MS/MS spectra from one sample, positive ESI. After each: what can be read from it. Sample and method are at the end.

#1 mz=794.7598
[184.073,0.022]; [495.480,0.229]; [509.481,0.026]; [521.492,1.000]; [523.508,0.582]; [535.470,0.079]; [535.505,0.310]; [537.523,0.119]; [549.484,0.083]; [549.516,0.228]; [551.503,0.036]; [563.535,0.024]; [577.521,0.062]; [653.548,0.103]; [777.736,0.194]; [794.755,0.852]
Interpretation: C50H100NO5+; most likely C50H96O5 as [M+NH4]+. No structure assigned. Likely class: Glycerolipids. Estimated probability 0.96. Eluted at 634 s.
Annotated peaks: 794.755 = precursor; 777.736 = C50H97O5+; 537.523 = C35H69O3+; 523.508 = C34H67O3+; 521.492 = C34H65O3+; 495.480 = C32H63O3+

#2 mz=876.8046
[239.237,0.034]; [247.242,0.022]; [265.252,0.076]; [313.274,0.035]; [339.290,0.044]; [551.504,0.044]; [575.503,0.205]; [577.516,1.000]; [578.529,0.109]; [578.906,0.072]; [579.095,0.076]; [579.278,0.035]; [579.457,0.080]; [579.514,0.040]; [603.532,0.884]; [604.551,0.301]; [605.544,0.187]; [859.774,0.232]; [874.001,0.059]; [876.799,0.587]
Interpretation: The ion is C55H106NO6+. Likely class: Glycerolipids. Estimated probability 0.99. Eluted at 636 s.
Annotated peaks: 876.799 = precursor; 859.774 = C55H103O6+; 604.551 = C35H74NO6+; 603.532 = C39H71O4+; 577.516 = C37H69O4+; 575.503 = C37H67O4+; 551.504 = C35H67O4+; 339.290 = C21H39O3+; 265.252 = C18H33O+

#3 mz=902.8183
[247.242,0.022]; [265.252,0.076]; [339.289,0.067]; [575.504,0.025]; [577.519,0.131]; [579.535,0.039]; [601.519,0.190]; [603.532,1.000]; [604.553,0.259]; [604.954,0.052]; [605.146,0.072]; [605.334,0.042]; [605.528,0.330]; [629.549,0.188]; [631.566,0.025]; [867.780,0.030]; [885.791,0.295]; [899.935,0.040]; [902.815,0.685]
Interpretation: The ion is C57H108NO6+. Likely class: Glycerolipids. Estimated probability 1.00. Eluted at 637 s.
Annotated peaks: 902.815 = precursor; 885.791 = C57H105O6+; 629.549 = C41H73O4+; 604.553 = C35H74NO6+; 603.532 = C39H71O4+; 601.519 = C39H69O4+; 577.519 = C37H69O4+; 339.289 = C21H39O3+; 265.252 = C18H33O+

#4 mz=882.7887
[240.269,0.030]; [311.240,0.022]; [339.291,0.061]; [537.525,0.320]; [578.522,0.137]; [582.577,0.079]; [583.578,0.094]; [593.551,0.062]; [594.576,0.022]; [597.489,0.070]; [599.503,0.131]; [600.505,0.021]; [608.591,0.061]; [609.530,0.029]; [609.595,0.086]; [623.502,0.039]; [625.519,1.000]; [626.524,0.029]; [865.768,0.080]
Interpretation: Best ion formula, uncertain: C57H104NO5+. Eluted at 639 s.
Annotated peaks: 865.768 = C57H101O5+; 625.519 = C41H69O4+; 609.595 = C43H77O+; 599.503 = C39H67O4+; 597.489 = C39H65O4+; 593.551 = C38H73O4+; 583.578 = C41H75O+; 537.525 = C35H69O3+; 339.291 = C21H39O3+

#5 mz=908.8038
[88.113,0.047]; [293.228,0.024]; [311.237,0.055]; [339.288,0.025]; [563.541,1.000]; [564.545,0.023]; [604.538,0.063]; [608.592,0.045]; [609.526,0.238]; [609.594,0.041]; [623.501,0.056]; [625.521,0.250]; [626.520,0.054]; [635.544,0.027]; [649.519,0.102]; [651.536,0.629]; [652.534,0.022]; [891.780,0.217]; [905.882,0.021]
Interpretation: C59H106NO5+; most likely C59H102O5 as [M+NH4]+. No structure assigned. Likely class: Glycerolipids. Estimated probability 0.95. Eluted at 640 s.
Annotated peaks: 891.780 = C59H103O5+; 651.536 = C43H71O4+; 625.521 = C41H69O4+; 623.501 = C41H67O4+; 609.594 = C43H77O+; 609.526 = C41H69O3+; 563.541 = C37H71O3+; 311.237 = C22H31O+

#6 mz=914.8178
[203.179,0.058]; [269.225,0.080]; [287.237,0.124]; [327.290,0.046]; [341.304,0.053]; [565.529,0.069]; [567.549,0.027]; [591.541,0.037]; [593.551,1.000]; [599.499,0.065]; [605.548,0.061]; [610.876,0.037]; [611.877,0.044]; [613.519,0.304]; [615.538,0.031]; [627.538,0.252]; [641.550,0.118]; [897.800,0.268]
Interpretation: triacylglycerol; TG 55:4; C58H104O6; [M+NH4]+. Sum composition; the individual chains are not resolved. Eluted at 640 s.
Annotated peaks: 641.550 = C42H73O4+; 627.538 = C41H71O4+; 613.519 = C40H69O4+; 605.548 = C39H73O4+; 593.551 = C38H73O4+; 341.304 = C21H41O3+; 327.290 = C20H39O3+; 287.237 = C20H31O+; 269.225 = C20H29+; 203.179 = C15H23+

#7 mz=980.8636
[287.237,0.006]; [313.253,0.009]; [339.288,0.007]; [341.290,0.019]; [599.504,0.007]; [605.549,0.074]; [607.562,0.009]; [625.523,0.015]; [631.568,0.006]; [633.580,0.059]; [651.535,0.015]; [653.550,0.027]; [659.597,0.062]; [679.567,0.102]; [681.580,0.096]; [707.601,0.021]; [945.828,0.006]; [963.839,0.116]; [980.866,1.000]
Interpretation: triacylglycerol; TG 60:6; C63H110O6; [M+NH4]+. Eluted at 649 s.
Annotated peaks: 980.866 = precursor; 963.839 = C63H111O6+; 945.828 = C63H109O5+; 707.601 = C47H79O4+; 681.580 = C45H77O4+; 679.567 = C45H75O4+; 659.597 = C43H79O4+; 653.550 = C43H73O4+; 651.535 = C43H71O4+; 633.580 = C41H77O4+; 631.568 = C41H75O4+; 605.549 = C39H73O4+; 599.504 = C39H67O4+; 339.288 = C21H39O3+; 313.253 = C22H33O+; 287.237 = C20H31O+

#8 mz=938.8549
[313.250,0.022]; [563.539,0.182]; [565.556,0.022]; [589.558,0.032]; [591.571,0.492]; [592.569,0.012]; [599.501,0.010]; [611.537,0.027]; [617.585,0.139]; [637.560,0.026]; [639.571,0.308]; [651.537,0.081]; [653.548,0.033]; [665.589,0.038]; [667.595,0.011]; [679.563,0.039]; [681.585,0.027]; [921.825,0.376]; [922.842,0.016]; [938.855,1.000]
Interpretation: C61H112NO5+; most likely C61H108O5 as [M+NH4]+. No structure assigned. Likely class: Glycerolipids. Estimated probability 0.99. Eluted at 656 s.
Annotated peaks: 938.855 = precursor; 921.825 = C61H109O5+; 681.585 = C45H77O4+; 665.589 = C45H77O3+; 653.548 = C43H73O4+; 639.571 = C43H75O3+; 617.585 = C41H77O3+; 611.537 = C41H71O3+; 591.571 = C39H75O3+; 565.556 = C37H73O3+; 563.539 = C37H71O3+

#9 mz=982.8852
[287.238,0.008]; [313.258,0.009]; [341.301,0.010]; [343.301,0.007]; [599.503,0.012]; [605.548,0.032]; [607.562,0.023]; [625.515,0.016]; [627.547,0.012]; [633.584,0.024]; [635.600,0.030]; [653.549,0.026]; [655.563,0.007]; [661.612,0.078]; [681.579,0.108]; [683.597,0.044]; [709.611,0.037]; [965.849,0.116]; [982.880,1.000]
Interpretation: The ion is C63H116NO6+. Likely class: Glycerolipids. Estimated probability 0.98. Eluted at 659 s.
Annotated peaks: 982.880 = precursor; 965.849 = C63H113O6+; 709.611 = C47H81O4+; 683.597 = C45H79O4+; 681.579 = C45H77O4+; 661.612 = C43H81O4+; 655.563 = C43H75O4+; 653.549 = C43H73O4+; 605.548 = C39H73O4+; 599.503 = C39H67O4+; 343.301 = C24H39O+; 287.238 = C20H31O+

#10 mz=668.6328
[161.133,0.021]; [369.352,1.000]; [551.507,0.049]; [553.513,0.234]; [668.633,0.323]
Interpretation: Fragments are those of a cholesteryl ester. Mass fits CE 18:1, C45H78O2, as [M+NH4]+. Double-bond position and branching are not determined. Eluted at 661 s.
Annotated peaks: 668.633 = precursor; 369.352 = C27H45+

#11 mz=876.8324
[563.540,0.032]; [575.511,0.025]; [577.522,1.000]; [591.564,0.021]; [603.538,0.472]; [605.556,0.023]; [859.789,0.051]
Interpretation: C56H110NO5+; most likely C56H106O5 as [M+NH4]+. No structure assigned. Likely class: Glycerolipids. Estimated probability 0.90. Eluted at 665 s.
Annotated peaks: 577.522 = C37H69O4+

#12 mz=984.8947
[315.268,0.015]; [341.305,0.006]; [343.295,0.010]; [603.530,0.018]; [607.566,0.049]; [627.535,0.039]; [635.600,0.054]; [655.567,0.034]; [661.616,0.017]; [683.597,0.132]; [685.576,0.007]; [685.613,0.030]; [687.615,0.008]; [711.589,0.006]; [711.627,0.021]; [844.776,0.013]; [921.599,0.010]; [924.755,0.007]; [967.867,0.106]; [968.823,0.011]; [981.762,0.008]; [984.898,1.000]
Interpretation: The ion is C63H118NO6+. Likely class: Glycerolipids. Estimated probability 0.97. Eluted at 669 s.
Annotated peaks: 984.898 = precursor; 967.867 = C63H115O6+; 844.776 = C54H102NO5+; 711.627 = C47H83O4+; 685.613 = C45H81O4+; 685.576 = C44H77O5+; 683.597 = C45H79O4+; 661.616 = C43H81O4+; 655.567 = C43H75O4+; 627.535 = C41H71O4+; 607.566 = C39H75O4+; 341.305 = C21H41O3+; 315.268 = C22H35O+

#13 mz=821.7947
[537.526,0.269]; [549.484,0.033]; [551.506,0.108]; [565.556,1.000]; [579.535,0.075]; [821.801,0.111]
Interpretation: Best ion formula, uncertain: C53H105O5+. Eluted at 670 s.
Annotated peaks: 821.801 = precursor; 579.535 = C37H71O4+; 565.556 = C37H73O3+; 551.506 = C35H67O4+; 537.526 = C35H69O3+

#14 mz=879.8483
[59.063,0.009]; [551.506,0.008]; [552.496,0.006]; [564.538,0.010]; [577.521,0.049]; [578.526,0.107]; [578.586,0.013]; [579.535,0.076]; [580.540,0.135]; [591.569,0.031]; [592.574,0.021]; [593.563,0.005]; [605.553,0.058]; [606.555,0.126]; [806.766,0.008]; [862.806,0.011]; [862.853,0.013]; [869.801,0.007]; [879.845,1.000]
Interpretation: The ion is C55H111N2O5+. Another ion of the same compound would help confirm this. Estimated probability 0.94. Eluted at 671 s.
Annotated peaks: 879.845 = precursor; 591.569 = C39H75O3+; 579.535 = C37H71O4+; 578.586 = C38H76NO2+; 564.538 = C36H70NO3+; 552.496 = C34H66NO4+; 551.506 = C35H67O4+

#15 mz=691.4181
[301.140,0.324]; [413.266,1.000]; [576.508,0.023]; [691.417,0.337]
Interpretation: The ion is C40H60NaO8+. Estimated probability 0.93. Eluted at 697 s.
Annotated peaks: 691.417 = precursor; 413.266 = C24H38NaO4+; 301.140 = C16H22NaO4+

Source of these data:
Source: Mus musculus
Method: QTOF positive mode
Genotype: wild type
Treatment: adipocyte conditioned medium, palmitate + oleate
Material: macrophages
Study: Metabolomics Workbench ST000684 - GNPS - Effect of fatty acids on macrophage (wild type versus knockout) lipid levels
